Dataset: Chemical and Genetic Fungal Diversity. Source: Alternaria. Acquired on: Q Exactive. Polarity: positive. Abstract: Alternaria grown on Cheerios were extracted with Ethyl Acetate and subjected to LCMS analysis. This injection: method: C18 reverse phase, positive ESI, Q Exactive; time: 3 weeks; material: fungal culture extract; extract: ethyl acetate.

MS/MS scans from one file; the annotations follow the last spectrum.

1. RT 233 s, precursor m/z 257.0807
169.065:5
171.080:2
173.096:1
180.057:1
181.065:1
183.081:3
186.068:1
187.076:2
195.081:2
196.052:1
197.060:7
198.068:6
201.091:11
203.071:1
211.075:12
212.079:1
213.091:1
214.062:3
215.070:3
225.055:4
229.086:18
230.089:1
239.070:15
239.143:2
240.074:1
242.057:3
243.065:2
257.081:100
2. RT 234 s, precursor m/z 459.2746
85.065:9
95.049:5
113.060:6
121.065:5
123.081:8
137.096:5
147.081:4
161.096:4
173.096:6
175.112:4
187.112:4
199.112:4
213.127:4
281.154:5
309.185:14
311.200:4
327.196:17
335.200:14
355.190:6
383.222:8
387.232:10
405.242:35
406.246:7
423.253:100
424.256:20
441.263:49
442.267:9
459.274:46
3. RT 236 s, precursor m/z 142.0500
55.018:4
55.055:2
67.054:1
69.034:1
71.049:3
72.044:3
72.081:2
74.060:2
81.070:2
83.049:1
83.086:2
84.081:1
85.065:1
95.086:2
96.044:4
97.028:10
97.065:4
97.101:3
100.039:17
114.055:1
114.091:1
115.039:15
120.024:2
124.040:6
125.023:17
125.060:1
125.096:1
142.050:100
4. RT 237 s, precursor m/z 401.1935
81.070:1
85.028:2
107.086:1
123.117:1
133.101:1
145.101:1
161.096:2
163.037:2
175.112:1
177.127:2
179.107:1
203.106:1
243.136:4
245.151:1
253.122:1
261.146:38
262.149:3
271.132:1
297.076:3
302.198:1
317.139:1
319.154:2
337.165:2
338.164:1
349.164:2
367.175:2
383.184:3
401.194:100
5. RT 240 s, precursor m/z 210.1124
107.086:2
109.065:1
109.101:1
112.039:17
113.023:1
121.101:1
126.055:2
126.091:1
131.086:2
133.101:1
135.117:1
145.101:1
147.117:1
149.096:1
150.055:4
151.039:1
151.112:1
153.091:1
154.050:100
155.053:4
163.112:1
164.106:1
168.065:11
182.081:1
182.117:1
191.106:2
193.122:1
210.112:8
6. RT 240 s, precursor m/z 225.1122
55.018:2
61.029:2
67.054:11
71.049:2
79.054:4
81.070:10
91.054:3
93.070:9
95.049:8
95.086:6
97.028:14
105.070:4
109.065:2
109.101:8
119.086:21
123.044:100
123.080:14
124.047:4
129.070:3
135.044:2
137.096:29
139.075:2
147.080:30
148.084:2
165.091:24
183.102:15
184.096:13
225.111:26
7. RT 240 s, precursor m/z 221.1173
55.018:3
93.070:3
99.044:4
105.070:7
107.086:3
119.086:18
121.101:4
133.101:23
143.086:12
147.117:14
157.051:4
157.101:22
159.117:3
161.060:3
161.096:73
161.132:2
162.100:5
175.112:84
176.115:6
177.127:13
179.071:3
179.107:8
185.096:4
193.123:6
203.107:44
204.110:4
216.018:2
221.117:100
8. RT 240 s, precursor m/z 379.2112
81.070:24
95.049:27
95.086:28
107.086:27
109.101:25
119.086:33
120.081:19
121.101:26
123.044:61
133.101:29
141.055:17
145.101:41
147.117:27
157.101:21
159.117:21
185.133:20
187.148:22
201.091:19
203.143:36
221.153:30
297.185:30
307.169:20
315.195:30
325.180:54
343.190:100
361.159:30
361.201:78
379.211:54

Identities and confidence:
1 (257.0807): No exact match. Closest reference: Altenuene, COc1cc(O)c2c(c1)C1=CC(O)C(O)CC1(C)OC2=O ([M+H-H2O]+ 275.0914), shifted by -18.0106 (-H2O). That gives C15H13O4+. Treat the relationship as a lead only.
Assigned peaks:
257.081: precursor
242.057: C14H10O4+•
239.070: C15H11O3+
229.086: C14H13O3+
225.055: C14H9O3+
215.070: C13H11O3+
214.062: C13H10O3+•
213.091: C14H13O2+
211.075: C14H11O2+
201.091: C13H13O2+
198.068: C13H10O2+•
197.060: C13H9O2+
195.081: C14H11O+
187.076: C12H11O2+
183.081: C13H11O+
181.065: C13H9O+
171.080: C12H11O+
169.065: C12H9O+
2 (459.2746): The ion is C27H39O6+. Likely class: Steroids and steroid derivatives.
Assigned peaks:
459.274: precursor
441.263: C27H37O5+
423.253: C27H35O4+
405.242: C27H33O3+
387.232: C27H31O2+
383.222: C24H31O4+
355.190: C22H27O4+
327.196: C21H27O3+
311.200: C21H27O2+
309.185: C21H25O2+
281.154: C19H21O2+
173.096: C12H13O+
137.096: C9H13O+
123.081: C8H11O+
121.065: C8H9O+
113.060: C6H9O2+
95.049: C6H7O+
85.065: C5H9O+
3 (142.0500): The ion is C6H8NO3+.
Assigned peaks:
142.050: precursor
125.023: C6H5O3+
124.040: C6H6NO2+
115.039: C5H7O3+
114.055: C5H8NO2+
100.039: C4H6NO2+
97.028: C5H5O2+
96.044: C5H6NO+
83.049: C5H7O+
72.044: C3H6NO+
71.049: C4H7O+
69.034: C4H5O+
67.054: C5H7+
55.055: C4H7+
55.018: C3H3O+
4 (401.1935): C21H30NaO6+; most likely C21H30O6 as [M+Na]+. No structure assigned. Confidence 0.95.
Assigned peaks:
401.194: precursor
383.184: C21H28NaO5+
349.164: C19H25O6+
337.165: C18H25O6+
319.154: C18H23O5+
261.146: C14H22NaO3+
243.136: C14H20NaO2+
177.127: C12H17O+
163.037: C7H8NaO3+
161.096: C11H13O+
85.028: C4H5O2+
5 (210.1124): C11H16NO3+; most likely C11H15NO3 as [M+H]+. No structure assigned.
Assigned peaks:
210.112: precursor
168.065: C8H10NO3+
154.050: C7H8NO3+
150.055: C8H8NO2+
112.039: C5H6NO2+
6 (225.1122): The ion is C12H17O4+. Confidence 1.00.
Assigned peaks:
225.111: precursor
183.102: C10H15O3+
165.091: C10H13O2+
147.080: C10H11O+
137.096: C9H13O+
123.080: C8H11O+
123.044: C7H7O2+
119.086: C9H11+
109.101: C8H13+
97.028: C5H5O2+
95.086: C7H11+
95.049: C6H7O+
93.070: C7H9+
81.070: C6H9+
67.054: C5H7+
7 (221.1173): The ion is C13H17O3+.
Assigned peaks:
221.117: precursor
203.107: C13H15O2+
193.123: C12H17O2+
185.096: C13H13O+
179.107: C11H15O2+
177.127: C12H17O+
175.112: C12H15O+
161.096: C11H13O+
157.101: C12H13+
147.117: C11H15+
143.086: C11H11+
133.101: C10H13+
119.086: C9H11+
105.070: C8H9+
99.044: C5H7O2+
93.070: C7H9+
8 (379.2112): Level 4: C21H31O6+.
Assigned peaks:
379.211: precursor
361.201: C21H29O5+
343.190: C21H27O4+
325.180: C21H25O3+
315.195: C20H27O3+
307.169: C21H23O2+
297.185: C20H25O2+
221.153: C14H21O2+
203.143: C14H19O+
201.091: C13H13O2+
187.148: C14H19+
185.133: C14H17+
159.117: C12H15+
157.101: C12H13+
147.117: C11H15+
145.101: C11H13+
141.055: C7H9O3+
133.101: C10H13+
123.044: C7H7O2+
119.086: C9H11+
109.101: C8H13+
107.086: C8H11+
95.086: C7H11+
95.049: C6H7O+
81.070: C6H9+
